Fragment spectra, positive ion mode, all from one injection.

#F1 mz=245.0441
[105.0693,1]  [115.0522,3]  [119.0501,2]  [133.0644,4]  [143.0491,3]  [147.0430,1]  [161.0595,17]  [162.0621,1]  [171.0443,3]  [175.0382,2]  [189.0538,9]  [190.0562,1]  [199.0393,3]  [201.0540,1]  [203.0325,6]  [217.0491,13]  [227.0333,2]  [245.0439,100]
Composition C13H9O5+; not identified further. RT = 206 s.
Fragment ions: 143.0491 C10H7O+ | 147.0430 C9H7O2+ loss of C4H2O3 | 161.0595 C10H9O2+ loss of C3O3 | 171.0443 C11H7O2+ loss of C2H2O3 | 175.0382 C10H7O3+ loss of C3H2O2 | 189.0538 C11H9O3+ loss of C2O2 | 199.0393 C12H7O3+ loss of CH2O2 | 201.0540 C12H9O3+ loss of CO2 | 203.0325 C11H7O4+ loss of C2H2O | 217.0491 C12H9O4+ loss of CO | 227.0333 C13H7O4+ loss of H2O | 245.0439 precursor

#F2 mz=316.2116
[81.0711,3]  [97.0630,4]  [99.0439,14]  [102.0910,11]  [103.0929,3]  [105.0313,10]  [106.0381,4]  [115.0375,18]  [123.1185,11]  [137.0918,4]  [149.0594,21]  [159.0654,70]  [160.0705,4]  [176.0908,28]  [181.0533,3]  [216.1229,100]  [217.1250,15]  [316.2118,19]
C16H30NO5+; most likely C16H29NO5 as [M+H]+. No structure assigned. RT = 95 s.
Fragment ions: 99.0439 C5H7O2+ | 102.0910 C5H12NO+ | 149.0594 C9H9O2+ | 159.0654 C7H11O4+ | 176.0908 C7H14NO4+ | 216.1229 C10H18NO4+ | 316.2118 precursor
Possible structures for C16H29NO5 [M+H]+ (probability): COC(=O)CCC(=O)OCCN1C(C)(C)CC(O)CC1(C)C 0.62 | C=C(CC(=O)OC)OOCCN1C(C)(C)CC(O)CC1(C)C 0.06 | COC(=O)CCC(=O)OCCN1C(C)(C)CCC(O)C1(C)C 0.03 | other 0.29

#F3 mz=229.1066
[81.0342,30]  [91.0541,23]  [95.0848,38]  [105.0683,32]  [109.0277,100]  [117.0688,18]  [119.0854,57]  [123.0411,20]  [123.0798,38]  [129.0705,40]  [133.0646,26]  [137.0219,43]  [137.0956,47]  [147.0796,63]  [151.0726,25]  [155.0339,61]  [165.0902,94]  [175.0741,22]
C11H17O5+; most likely C11H16O5 as [M+H]+. No structure assigned. RT = 148 s.
Fragment ions: 81.0342 C5H5O+ | 91.0541 C7H7+ | 95.0848 C7H11+ | 109.0277 C6H5O2+ | 117.0688 C9H9+ | 119.0854 C9H11+ | 133.0646 C9H9O+ loss of C2H8O4 | 137.0956 C9H13O+ loss of C2H4O4 | 147.0796 C10H11O+ loss of CH6O4 | 155.0339 C7H7O4+ loss of C4H10O | 165.0902 C10H13O2+ loss of CH2O2 + H2O | 175.0741 C11H11O2+ loss of 3 H2O

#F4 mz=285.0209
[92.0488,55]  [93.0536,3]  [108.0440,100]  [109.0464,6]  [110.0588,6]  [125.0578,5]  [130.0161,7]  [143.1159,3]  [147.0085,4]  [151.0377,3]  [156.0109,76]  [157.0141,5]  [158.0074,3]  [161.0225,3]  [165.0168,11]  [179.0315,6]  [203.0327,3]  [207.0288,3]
Formula C10H9ClN4O2S, ion [M+H]+. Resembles Sulfachloropyridazine (Nc1ccc(S(=O)(=O)Nc2ccc(Cl)nn2)cc1) but not peak for peak; possibly an isomer. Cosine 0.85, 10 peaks. RT = 166 s.
Fragment ions: 92.0488 C6H6N+ | 108.0440 C6H6NO+ | 110.0588 C6H8NO+ | 130.0161 C4H5ClN3+ | 156.0109 C6H6NO2S+

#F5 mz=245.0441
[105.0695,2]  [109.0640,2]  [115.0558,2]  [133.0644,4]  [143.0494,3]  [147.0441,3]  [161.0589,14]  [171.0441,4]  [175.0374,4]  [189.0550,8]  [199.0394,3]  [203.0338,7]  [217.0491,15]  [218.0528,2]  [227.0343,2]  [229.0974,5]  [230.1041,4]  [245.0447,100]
C13H9O5+; most likely C13H8O5 as [M+H]+. No structure assigned. RT = 208 s.
Fragment ions: 143.0494 C10H7O+ | 147.0441 C9H7O2+ loss of C4H2O3 | 161.0589 C10H9O2+ loss of C3O3 | 171.0441 C11H7O2+ loss of C2H2O3 | 189.0550 C11H9O3+ loss of C2O2 | 203.0338 C11H7O4+ loss of C2H2O | 217.0491 C12H9O4+ loss of CO | 245.0447 precursor

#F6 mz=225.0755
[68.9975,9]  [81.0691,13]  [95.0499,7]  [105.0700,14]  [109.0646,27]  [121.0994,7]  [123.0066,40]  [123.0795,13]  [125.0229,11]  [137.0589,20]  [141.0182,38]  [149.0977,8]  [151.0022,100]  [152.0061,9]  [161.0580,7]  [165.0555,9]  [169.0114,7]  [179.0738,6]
C11H13O5+; most likely C11H12O5 as [M+H]+. No structure assigned. RT = 165 s.
Fragment ions: 68.9975 C3HO2+ | 81.0691 C6H9+ | 105.0700 C8H9+ | 109.0646 C7H9O+ | 125.0229 C6H5O3+ | 137.0589 C8H9O2+ loss of C3H4O3 | 141.0182 C6H5O4+ loss of C5H8O

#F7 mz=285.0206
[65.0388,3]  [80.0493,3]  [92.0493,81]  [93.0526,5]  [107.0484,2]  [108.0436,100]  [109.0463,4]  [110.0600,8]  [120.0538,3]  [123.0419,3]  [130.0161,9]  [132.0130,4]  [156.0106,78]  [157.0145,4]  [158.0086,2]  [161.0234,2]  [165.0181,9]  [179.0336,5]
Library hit: Sulfachloropyridazine; C10H9ClN4O2S; [M+H]+; Nc1ccc(S(=O)(=O)Nc2ccc(Cl)nn2)cc1. A positional isomer or stereoisomer could give the same spectrum. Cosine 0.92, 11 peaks. RT = 168 s.
Fragment ions: 65.0388 C5H5+ | 80.0493 C5H6N+ | 92.0493 C6H6N+ | 108.0436 C6H6NO+ | 110.0600 C6H8NO+ | 130.0161 C4H5ClN3+ | 156.0106 C6H6NO2S+

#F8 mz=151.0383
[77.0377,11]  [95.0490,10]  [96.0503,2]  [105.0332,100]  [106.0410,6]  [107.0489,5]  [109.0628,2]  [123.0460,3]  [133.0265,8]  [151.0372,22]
Composition C8H7O3+; not identified further. RT = 131 s.
Fragment ions: 77.0377 C6H5+ loss of C2H2O3 | 95.0490 C6H7O+ loss of C2O2 | 105.0332 C7H5O+ loss of CH2O2 | 107.0489 C7H7O+ loss of CO2 | 151.0372 precursor

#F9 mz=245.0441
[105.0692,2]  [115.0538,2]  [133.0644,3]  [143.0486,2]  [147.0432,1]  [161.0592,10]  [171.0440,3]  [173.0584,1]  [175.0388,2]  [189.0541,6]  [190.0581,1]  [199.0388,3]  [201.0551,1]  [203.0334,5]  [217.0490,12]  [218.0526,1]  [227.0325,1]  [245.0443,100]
Composition C13H9O5+; not identified further. RT = 204 s.
Fragment ions: 115.0538 C9H7+ | 143.0486 C10H7O+ | 147.0432 C9H7O2+ loss of C4H2O3 | 161.0592 C10H9O2+ loss of C3O3 | 171.0440 C11H7O2+ loss of C2H2O3 | 173.0584 C11H9O2+ loss of C2O3 | 175.0388 C10H7O3+ loss of C3H2O2 | 189.0541 C11H9O3+ loss of C2O2 | 199.0388 C12H7O3+ loss of CH2O2 | 203.0334 C11H7O4+ loss of C2H2O | 217.0490 C12H9O4+ loss of CO | 227.0325 C13H7O4+ loss of H2O | 245.0443 precursor

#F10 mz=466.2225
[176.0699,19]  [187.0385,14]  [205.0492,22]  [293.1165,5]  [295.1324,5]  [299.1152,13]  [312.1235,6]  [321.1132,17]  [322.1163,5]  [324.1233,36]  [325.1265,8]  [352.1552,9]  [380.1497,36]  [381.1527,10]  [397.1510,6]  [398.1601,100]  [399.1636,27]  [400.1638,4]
C27H32NO6+; most likely C27H31NO6 as [M+H]+. No structure assigned. RT = 229 s.
Fragment ions: 176.0699 C10H10NO2+ | 187.0385 C11H7O3+ | 205.0492 C11H9O4+ | 293.1165 C19H17O3+ | 295.1324 C19H19O3+ | 299.1152 C17H17NO4+• | 312.1235 C18H18NO4+ | 324.1233 C19H18NO4+ | 380.1497 C22H22NO5+ loss of C5H10O | 398.1601 C22H24NO6+ loss of C5H8

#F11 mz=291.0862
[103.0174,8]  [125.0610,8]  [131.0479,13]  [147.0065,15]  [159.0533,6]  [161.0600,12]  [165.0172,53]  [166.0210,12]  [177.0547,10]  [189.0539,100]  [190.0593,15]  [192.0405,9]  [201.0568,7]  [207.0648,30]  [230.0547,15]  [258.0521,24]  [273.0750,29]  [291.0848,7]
C15H15O6+; most likely C15H14O6 as [M+H]+. No structure assigned. RT = 161 s.
Fragment ions: 131.0479 C9H7O+ | 161.0600 C10H9O2+ | 165.0172 C8H5O4+ | 177.0547 C10H9O3+ | 189.0539 C11H9O3+ | 207.0648 C11H11O4+ loss of C4H4O2 | 258.0521 C14H10O5+• | 273.0750 C15H13O5+ loss of H2O | 291.0848 precursor

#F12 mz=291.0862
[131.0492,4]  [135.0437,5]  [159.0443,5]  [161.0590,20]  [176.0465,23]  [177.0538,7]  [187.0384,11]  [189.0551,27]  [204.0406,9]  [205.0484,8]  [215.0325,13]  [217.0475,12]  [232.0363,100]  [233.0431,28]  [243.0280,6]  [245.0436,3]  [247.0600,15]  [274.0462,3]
C15H15O6+; most likely C15H14O6 as [M+H]+. No structure assigned. RT = 202 s.
Fragment ions: 131.0492 C9H7O+ | 135.0437 C8H7O2+ | 159.0443 C10H7O2+ | 161.0590 C10H9O2+ | 176.0465 C10H8O3+• | 177.0538 C10H9O3+ | 187.0384 C11H7O3+ | 205.0484 C11H9O4+ loss of C4H6O2 | 215.0325 C12H7O4+ loss of C3H8O2 | 232.0363 C12H8O5+• | 233.0431 C12H9O5+ loss of C3H6O | 243.0280 C13H7O5+ loss of C2H8O | 247.0600 C13H11O5+ loss of C2H4O

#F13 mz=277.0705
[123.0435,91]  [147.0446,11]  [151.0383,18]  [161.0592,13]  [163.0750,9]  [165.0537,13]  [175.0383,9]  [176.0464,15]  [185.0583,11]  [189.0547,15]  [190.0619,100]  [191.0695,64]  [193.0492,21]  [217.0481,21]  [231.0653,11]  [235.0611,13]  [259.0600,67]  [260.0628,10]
C14H13O6+; most likely C14H12O6 as [M+H]+. No structure assigned. RT = 168 s.
Fragment ions: 151.0383 C8H7O3+ | 161.0592 C10H9O2+ | 163.0750 C10H11O2+ | 165.0537 C9H9O3+ | 175.0383 C10H7O3+ | 176.0464 C10H8O3+• | 185.0583 C12H9O2+ loss of C2H4O4 | 189.0547 C11H9O3+ loss of C3H4O3 | 190.0619 C11H10O3+• | 191.0695 C11H11O3+ loss of C3H2O3 | 193.0492 C10H9O4+ loss of C4H4O2 | 217.0481 C12H9O4+ loss of C2H4O2 | 231.0653 C13H11O4+ loss of CH2O2 | 259.0600 C14H11O5+ loss of H2O

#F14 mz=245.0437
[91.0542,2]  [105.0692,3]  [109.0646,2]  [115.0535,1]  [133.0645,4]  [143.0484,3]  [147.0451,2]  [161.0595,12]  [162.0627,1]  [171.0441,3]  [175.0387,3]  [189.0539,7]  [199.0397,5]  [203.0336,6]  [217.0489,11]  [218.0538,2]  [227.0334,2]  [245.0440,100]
Composition C13H9O5+; not identified further. RT = 209 s.
Fragment ions: 115.0535 C9H7+ | 143.0484 C10H7O+ | 161.0595 C10H9O2+ loss of C3O3 | 171.0441 C11H7O2+ loss of C2H2O3 | 175.0387 C10H7O3+ loss of C3H2O2 | 189.0539 C11H9O3+ loss of C2O2 | 203.0336 C11H7O4+ loss of C2H2O | 217.0489 C12H9O4+ loss of CO | 227.0334 C13H7O4+ loss of H2O | 245.0440 precursor

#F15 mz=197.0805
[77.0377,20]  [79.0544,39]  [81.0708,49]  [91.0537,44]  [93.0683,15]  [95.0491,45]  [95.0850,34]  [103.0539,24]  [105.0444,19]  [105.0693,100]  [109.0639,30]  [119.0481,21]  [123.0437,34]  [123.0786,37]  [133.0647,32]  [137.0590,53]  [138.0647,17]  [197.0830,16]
C10H13O4+; most likely C10H12O4 as [M+H]+. No structure assigned. RT = 157 s.
Fragment ions: 77.0377 C6H5+ | 79.0544 C6H7+ | 91.0537 C7H7+ | 95.0491 C6H7O+ | 95.0850 C7H11+ | 103.0539 C8H7+ loss of C2H6O4 | 105.0693 C8H9+ loss of C2H4O4 | 109.0639 C7H9O+ loss of C3H4O3 | 119.0481 C8H7O+ loss of C2H6O3 | 133.0647 C9H9O+ loss of CH2O2 + H2O | 137.0590 C8H9O2+ loss of C2H4O2
Possible structures for C10H12O4 [M+H]+ (probability): 4-(2-methyl-6-oxopyran-3-yl)butanoic acid, Cc1oc(=O)ccc1CCCC(=O)O 0.07 | 5-methyl-5-[(E)-(2-oxooxolan-3-ylidene)methyl]oxolan-2-one, CC1(C=C2CCOC2=O)CCC(=O)O1 0.04 | other 0.89

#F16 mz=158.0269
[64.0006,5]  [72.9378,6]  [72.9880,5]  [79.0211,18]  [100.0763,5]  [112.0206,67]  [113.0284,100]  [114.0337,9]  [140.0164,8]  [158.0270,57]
C6H8NO2S+; most likely C6H7NO2S as [M+H]+. No structure assigned. RT = 31 s.
Fragment ions: 112.0206 C5H6NS+ loss of CH2O2 | 140.0164 C6H6NOS+ loss of H2O | 158.0270 precursor

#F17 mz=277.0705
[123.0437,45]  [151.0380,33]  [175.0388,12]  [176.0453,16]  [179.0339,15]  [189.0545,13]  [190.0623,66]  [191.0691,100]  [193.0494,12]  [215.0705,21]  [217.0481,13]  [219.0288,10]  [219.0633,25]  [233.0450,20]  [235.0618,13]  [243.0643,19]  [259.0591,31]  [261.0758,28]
C14H13O6+; most likely C14H12O6 as [M+H]+. No structure assigned. RT = 169 s.
Fragment ions: 151.0380 C8H7O3+ | 175.0388 C10H7O3+ | 176.0453 C10H8O3+• | 179.0339 C9H7O4+ loss of C5H6O2 | 189.0545 C11H9O3+ loss of C3H4O3 | 190.0623 C11H10O3+• | 191.0691 C11H11O3+ loss of C3H2O3 | 193.0494 C10H9O4+ loss of C4H4O2 | 215.0705 C13H11O3+ loss of CH2O3 | 217.0481 C12H9O4+ loss of C2H4O2 | 219.0288 C11H7O5+ loss of C3H6O | 259.0591 C14H11O5+ loss of H2O

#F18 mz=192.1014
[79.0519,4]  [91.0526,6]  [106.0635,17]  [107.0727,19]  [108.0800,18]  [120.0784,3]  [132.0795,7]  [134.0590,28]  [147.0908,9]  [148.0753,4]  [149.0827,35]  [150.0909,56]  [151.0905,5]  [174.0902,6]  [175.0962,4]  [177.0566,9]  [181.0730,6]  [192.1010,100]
Composition C11H14NO2+; not identified further. Class: Pyridines and derivatives. RT = 142 s.
Fragment ions: 107.0727 C7H9N+• | 108.0800 C7H10N+ loss of C4H4O2 | 132.0795 C9H10N+ loss of C2H4O2 | 134.0590 C8H8NO+ loss of C3H6O | 148.0753 C9H10NO+ loss of C2H4O | 149.0827 C9H11NO+• | 150.0909 C9H12NO+ loss of C2H2O | 174.0902 C11H12NO+ loss of H2O | 192.1010 precursor

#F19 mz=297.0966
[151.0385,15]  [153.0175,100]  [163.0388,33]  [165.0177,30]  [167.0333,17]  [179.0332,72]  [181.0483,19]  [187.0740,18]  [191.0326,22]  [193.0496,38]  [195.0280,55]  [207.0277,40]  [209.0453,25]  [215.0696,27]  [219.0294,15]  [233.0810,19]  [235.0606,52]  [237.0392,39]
Composition C14H17O7+; not identified further. RT = 169 s.
Fragment ions: 151.0385 C8H7O3+ | 153.0175 C7H5O4+ | 163.0388 C9H7O3+ | 165.0177 C8H5O4+ | 167.0333 C8H7O4+ | 179.0332 C9H7O4+ | 181.0483 C9H9O4+ | 187.0740 C12H11O2+ | 191.0326 C10H7O4+ | 193.0496 C10H9O4+ | 195.0280 C9H7O5+ | 207.0277 C10H7O5+ loss of C4H10O2 | 215.0696 C13H11O3+ loss of CH6O4 | 233.0810 C13H13O4+ loss of CH2O2 + H2O | 237.0392 C11H9O6+ loss of C3H8O

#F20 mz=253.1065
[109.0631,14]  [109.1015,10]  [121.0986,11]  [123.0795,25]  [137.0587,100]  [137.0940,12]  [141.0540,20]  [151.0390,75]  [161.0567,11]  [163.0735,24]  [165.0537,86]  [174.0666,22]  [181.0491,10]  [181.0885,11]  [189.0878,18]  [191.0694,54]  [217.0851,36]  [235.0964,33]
C13H17O5+; most likely C13H16O5 as [M+H]+. No structure assigned. RT = 195 s.
Fragment ions: 109.1015 C8H13+ | 137.0587 C8H9O2+ | 141.0540 C7H9O3+ | 151.0390 C8H7O3+ | 165.0537 C9H9O3+ loss of C4H8O2 | 174.0666 C11H10O2+• | 181.0491 C9H9O4+ loss of C4H8O | 191.0694 C11H11O3+ loss of C2H6O2 | 217.0851 C13H13O3+ loss of 2 H2O | 235.0964 C13H15O4+ loss of H2O

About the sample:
Species: Mycochaetophora gentianae
Acquired on: impact HD
Preparation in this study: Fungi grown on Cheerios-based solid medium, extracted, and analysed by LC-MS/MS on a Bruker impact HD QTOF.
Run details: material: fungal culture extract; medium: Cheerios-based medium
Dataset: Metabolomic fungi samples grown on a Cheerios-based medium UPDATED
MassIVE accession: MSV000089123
